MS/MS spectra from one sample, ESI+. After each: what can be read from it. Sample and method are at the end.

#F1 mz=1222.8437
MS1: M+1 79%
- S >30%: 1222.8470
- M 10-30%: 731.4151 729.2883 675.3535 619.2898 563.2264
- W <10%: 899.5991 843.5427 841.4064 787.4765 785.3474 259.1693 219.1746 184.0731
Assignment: Unassigned. Observed at 9.9 min. Collision energy 25.

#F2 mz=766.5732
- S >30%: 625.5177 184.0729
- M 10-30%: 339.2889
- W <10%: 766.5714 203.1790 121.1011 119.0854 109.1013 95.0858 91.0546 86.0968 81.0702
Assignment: Ion formula C44H81NO7P+; adduct and structure open. Class: Glycerophospholipids. Observed at 9.9 min. Collision energy 25.
Peak assignments: 184.0729 C5H15NO4P+; 339.2889 C21H39O3+; 766.5714 C44H81NO7P+ precursor

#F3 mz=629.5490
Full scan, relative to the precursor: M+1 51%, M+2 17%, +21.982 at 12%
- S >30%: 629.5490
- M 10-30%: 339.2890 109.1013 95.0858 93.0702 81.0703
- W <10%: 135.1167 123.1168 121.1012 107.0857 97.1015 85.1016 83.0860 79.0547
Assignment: Ion formula C41H73O4+; adduct and structure open. Observed at 9.9 min. Collision energy 25.
Peak assignments: 79.0547 C6H7+; 81.0703 C6H9+; 83.0860 C6H11+; 85.1016 C6H13+; 93.0702 C7H9+; 95.0858 C7H11+; 97.1015 C7H13+; 107.0857 C8H11+; 109.1013 C8H13+; 121.1012 C9H13+; 123.1168 C9H15+; 135.1167 C10H15+; 339.2890 C21H39O3+; 629.5490 C41H73O4+ precursor

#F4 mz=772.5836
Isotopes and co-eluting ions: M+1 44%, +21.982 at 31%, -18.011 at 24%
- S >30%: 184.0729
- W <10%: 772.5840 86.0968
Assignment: Likely formula C43H82NO8P ([M+H]+, ion C43H83NO8P+). Observed at 9.9 min. Collision energy 25.
Peak assignments: 184.0729 C5H15NO4P+; 772.5840 C43H83NO8P+ precursor

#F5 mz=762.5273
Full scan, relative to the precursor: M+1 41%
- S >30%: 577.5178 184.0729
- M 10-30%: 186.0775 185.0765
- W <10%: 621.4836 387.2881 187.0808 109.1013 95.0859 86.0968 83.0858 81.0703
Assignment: Lipid: PS 34:1 (C40H76NO10P, [M+H]+). Observed at 9.9 min. Collision energy 25.
Peak assignments: 577.5178 C37H69O4+

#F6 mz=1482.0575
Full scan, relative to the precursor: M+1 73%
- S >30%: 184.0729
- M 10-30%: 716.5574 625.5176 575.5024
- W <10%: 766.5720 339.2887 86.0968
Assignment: No confident match or formula. Observed at 9.9 min. Collision energy 25.

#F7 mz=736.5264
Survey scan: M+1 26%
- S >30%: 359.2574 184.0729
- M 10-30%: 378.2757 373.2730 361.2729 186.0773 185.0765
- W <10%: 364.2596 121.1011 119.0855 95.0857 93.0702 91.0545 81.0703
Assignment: ether phosphatidylcholine; PC O-34:6; C42H74NO7P; [M+H]+. Sum composition; the individual chains are not resolved. Observed at 9.9 min. Collision energy 25.
Peak assignments: 81.0703 C6H9+; 91.0545 C7H7+; 93.0702 C7H9+; 95.0857 C7H11+; 119.0855 C9H11+; 121.1011 C9H13+; 184.0729 C5H15NO4P+; 359.2574 C23H35O3+; 361.2729 C23H37O3+; 373.2730 C24H37O3+; 378.2757 C23H38O4+•

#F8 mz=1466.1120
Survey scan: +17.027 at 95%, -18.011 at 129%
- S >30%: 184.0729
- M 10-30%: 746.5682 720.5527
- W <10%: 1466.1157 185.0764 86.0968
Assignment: Not annotated. Observed at 9.9 min. Collision energy 25.

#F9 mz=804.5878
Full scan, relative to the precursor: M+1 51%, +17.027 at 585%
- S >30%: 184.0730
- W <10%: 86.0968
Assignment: Ion formula C47H83NO7P+; adduct and structure open. Class: Glycerophospholipids. Observed at 9.9 min. Collision energy 25.
Peak assignments: 86.0968 C5H12N+; 184.0730 C5H15NO4P+

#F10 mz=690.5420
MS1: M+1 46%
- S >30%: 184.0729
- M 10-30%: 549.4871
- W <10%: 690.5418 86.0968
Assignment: [M+H]+ of PC O-30:1, C38H76NO7P (rule-based lipid annotation). Only the total of carbons and double bonds is known. Observed at 9.9 min. Collision energy 25.
Peak assignments: 184.0729 C5H15NO4P+; 549.4871 C35H65O4+; 690.5418 C38H77NO7P+ precursor

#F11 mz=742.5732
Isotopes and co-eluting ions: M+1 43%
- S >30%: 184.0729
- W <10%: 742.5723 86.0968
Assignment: Likely formula C42H80NO7P ([M+H]+, ion C42H81NO7P+). Observed at 9.9 min. Collision energy 25.
Peak assignments: 184.0729 C5H15NO4P+; 742.5723 C42H81NO7P+ precursor

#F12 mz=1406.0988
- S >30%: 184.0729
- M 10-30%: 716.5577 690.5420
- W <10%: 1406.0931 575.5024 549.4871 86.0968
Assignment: Unassigned. Observed at 9.9 min. Collision energy 25.

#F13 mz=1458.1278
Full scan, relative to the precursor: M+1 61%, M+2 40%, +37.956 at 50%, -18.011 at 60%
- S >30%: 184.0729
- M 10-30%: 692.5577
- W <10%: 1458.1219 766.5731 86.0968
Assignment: No confident match or formula. Observed at 9.9 min. Collision energy 25.

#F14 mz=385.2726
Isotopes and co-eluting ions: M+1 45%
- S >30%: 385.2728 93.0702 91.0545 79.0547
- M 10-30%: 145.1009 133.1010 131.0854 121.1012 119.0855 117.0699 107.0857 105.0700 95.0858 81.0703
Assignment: Ion formula C25H37O3+; adduct and structure open. May be an in-source fragment. Observed at 9.9 min. Collision energy 25.
Peak assignments: 79.0547 C6H7+; 81.0703 C6H9+; 91.0545 C7H7+; 93.0702 C7H9+; 95.0858 C7H11+; 105.0700 C8H9+; 107.0857 C8H11+; 117.0699 C9H9+; 119.0855 C9H11+; 121.1012 C9H13+; 131.0854 C10H11+; 133.1010 C10H13+; 145.1009 C11H13+; 385.2728 C25H37O3+ precursor

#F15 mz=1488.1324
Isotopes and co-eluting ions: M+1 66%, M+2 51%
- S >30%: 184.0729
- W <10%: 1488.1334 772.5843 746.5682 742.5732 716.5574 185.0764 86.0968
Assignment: No annotation. Observed at 9.9 min. Collision energy 25.

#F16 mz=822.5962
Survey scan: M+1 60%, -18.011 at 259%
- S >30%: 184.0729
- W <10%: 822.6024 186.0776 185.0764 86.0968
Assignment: Ion formula C47H85NO8P+; adduct and structure open. Observed at 9.9 min. Collision energy 25.
Peak assignments: 184.0729 C5H15NO4P+; 822.6024 C47H85NO8P+ precursor

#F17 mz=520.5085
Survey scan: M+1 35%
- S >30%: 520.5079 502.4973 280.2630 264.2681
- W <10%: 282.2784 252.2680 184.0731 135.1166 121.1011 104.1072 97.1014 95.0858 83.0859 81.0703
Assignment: Lipid: Cer 18:1;O2/16:0 (C34H67NO3, [M+H-H2O]+). Observed at 9.9 min. Collision energy 25.
Peak assignments: 81.0703 C6H9+; 83.0859 C6H11+; 95.0858 C7H11+; 97.1014 C7H13+; 121.1011 C9H13+; 135.1166 C10H15+; 252.2680 C17H34N+; 264.2681 C18H34N+; 280.2630 C18H34NO+; 282.2784 C18H36NO+; 502.4973 C34H64NO+ loss of H2O; 520.5079 C34H66NO2+ precursor

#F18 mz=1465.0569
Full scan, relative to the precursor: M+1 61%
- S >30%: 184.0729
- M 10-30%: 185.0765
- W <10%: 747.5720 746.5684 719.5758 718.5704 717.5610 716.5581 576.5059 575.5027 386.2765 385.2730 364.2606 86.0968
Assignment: No confident match or formula. Observed at 10.0 min. Collision energy 25.

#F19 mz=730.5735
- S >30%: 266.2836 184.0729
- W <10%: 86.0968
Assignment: Ion formula C41H81NO7P+; adduct and structure open. Class: Glycerophospholipids. Observed at 10.0 min. Collision energy 25.
Peak assignments: 184.0729 C5H15NO4P+; 266.2836 C18H36N+

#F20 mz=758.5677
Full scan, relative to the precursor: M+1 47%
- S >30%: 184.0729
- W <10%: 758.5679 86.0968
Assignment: [M+H]+ of PC 34:2, C42H80NO8P. Observed at 10.0 min. Collision energy 25.
Peak assignments: 184.0729 C5H15NO4P+; 758.5679 C42H81NO8P+ precursor

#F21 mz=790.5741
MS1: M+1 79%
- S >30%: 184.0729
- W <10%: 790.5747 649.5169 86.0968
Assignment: Level 3: PC O-38:7 | C46H80NO7P | [M+H]+. Only the total of carbons and double bonds is known. Observed at 10.0 min. Collision energy 25.
Peak assignments: 86.0968 C5H12N+; 184.0729 C5H15NO4P+; 790.5747 C46H81NO7P+ precursor

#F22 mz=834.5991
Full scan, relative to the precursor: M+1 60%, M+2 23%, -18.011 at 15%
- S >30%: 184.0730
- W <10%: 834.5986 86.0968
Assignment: Likely formula C48H84NO8P ([M+H]+, ion C48H85NO8P+). Observed at 10.0 min. Collision energy 25.
Peak assignments: 184.0730 C5H15NO4P+; 834.5986 C48H85NO8P+ precursor

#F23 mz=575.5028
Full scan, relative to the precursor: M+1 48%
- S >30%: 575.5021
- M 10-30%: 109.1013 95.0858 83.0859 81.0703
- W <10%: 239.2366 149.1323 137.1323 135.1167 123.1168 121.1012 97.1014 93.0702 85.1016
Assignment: Ion formula C37H67O4+; adduct and structure open. Observed at 10.0 min. Collision energy 25.
Peak assignments: 81.0703 C6H9+; 83.0859 C6H11+; 85.1016 C6H13+; 93.0702 C7H9+; 95.0858 C7H11+; 97.1014 C7H13+; 109.1013 C8H13+; 121.1012 C9H13+; 123.1168 C9H15+; 135.1167 C10H15+; 137.1323 C10H17+; 149.1323 C11H17+; 239.2366 C16H31O+; 575.5021 C37H67O4+ precursor

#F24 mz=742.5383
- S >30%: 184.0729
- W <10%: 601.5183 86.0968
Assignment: [M+H]+ of PE 36:3, C41H76NO8P. Observed at 10.0 min. Collision energy 25.
Peak assignments: 184.0729 C5H15NO4P+

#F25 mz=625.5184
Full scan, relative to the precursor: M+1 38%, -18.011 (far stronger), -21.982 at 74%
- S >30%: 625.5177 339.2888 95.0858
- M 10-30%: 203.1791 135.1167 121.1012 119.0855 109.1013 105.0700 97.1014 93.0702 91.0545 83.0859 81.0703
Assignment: Likely formula C41H70O5 ([M+H-H2O]+, ion C41H69O4+). Observed at 10.0 min. Collision energy 25.
Peak assignments: 81.0703 C6H9+; 83.0859 C6H11+; 91.0545 C7H7+; 93.0702 C7H9+; 95.0858 C7H11+; 97.1014 C7H13+; 105.0700 C8H9+; 109.1013 C8H13+; 119.0855 C9H11+; 121.1012 C9H13+; 135.1167 C10H15+; 203.1791 C15H23+; 339.2888 C21H39O3+; 625.5177 C41H69O4+ precursor

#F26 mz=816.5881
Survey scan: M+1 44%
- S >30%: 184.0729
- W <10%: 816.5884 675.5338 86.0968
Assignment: [M+H]+ of PC O-40:8, C48H82NO7P (rule-based lipid annotation). Observed at 10.0 min. Collision energy 25.
Peak assignments: 86.0968 C5H12N+; 184.0729 C5H15NO4P+; 816.5884 C48H83NO7P+ precursor

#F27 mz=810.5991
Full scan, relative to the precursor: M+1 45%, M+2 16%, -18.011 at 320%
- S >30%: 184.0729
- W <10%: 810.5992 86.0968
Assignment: Likely formula C46H84NO8P ([M+H]+, ion C46H85NO8P+). Observed at 10.0 min. Collision energy 25.
Peak assignments: 184.0729 C5H15NO4P+; 810.5992 C46H85NO8P+ precursor

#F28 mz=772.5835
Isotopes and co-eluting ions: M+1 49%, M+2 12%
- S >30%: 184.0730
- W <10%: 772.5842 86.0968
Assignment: Likely formula C43H82NO8P ([M+H]+, ion C43H83NO8P+). Observed at 10.0 min. Collision energy 25.
Peak assignments: 184.0730 C5H15NO4P+; 772.5842 C43H83NO8P+ precursor

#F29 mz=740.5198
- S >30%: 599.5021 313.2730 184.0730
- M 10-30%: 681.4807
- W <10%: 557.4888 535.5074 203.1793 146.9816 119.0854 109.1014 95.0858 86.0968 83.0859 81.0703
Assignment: Ion formula C41H75NO8P+; adduct and structure open. Observed at 10.0 min. Collision energy 25.
Peak assignments: 81.0703 C6H9+; 83.0859 C6H11+; 86.0968 C5H12N+; 95.0858 C7H11+; 109.1014 C8H13+; 119.0854 C9H11+; 184.0730 C5H15NO4P+; 203.1793 C15H23+; 313.2730 C19H37O3+; 535.5074 C35H67O3+; 599.5021 C39H67O4+

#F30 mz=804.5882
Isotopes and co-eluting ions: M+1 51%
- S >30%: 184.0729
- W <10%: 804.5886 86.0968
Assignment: Likely formula C47H82NO7P ([M+H]+, ion C47H83NO7P+). Class: Glycerophospholipids. Observed at 10.0 min. Collision energy 25.
Peak assignments: 184.0729 C5H15NO4P+; 804.5886 C47H83NO7P+ precursor

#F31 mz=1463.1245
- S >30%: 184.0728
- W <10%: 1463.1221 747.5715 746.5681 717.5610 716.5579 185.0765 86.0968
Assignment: Unassigned. Observed at 10.0 min. Collision energy 25.

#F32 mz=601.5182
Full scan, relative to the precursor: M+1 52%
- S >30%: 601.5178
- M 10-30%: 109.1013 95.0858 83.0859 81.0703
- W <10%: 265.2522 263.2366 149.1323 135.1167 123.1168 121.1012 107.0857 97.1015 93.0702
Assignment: Ion formula C39H69O4+; adduct and structure open. Observed at 10.0 min. Collision energy 25.
Peak assignments: 81.0703 C6H9+; 83.0859 C6H11+; 93.0702 C7H9+; 95.0858 C7H11+; 97.1015 C7H13+; 107.0857 C8H11+; 109.1013 C8H13+; 121.1012 C9H13+; 123.1168 C9H15+; 135.1167 C10H15+; 149.1323 C11H17+; 263.2366 C18H31O+; 265.2522 C18H33O+; 601.5178 C39H69O4+ precursor

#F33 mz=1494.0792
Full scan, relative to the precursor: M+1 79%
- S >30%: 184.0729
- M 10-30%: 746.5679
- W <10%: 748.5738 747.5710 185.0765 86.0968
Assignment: Unassigned. Observed at 10.0 min. Collision energy 25.

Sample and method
Species: Homo sapiens
Acquired on: ABI Sciex 6600 TripleTOF
Run details: genotype: circLARP2 knockout; material: Cultured cells; strain: PLC/PRF/5 (PLC) hepatocellular carcinoma cell line; chromatography: HILIC; ACQUITY UPLC BEH Amide (100 x 2.1mm,1.7um)
Project: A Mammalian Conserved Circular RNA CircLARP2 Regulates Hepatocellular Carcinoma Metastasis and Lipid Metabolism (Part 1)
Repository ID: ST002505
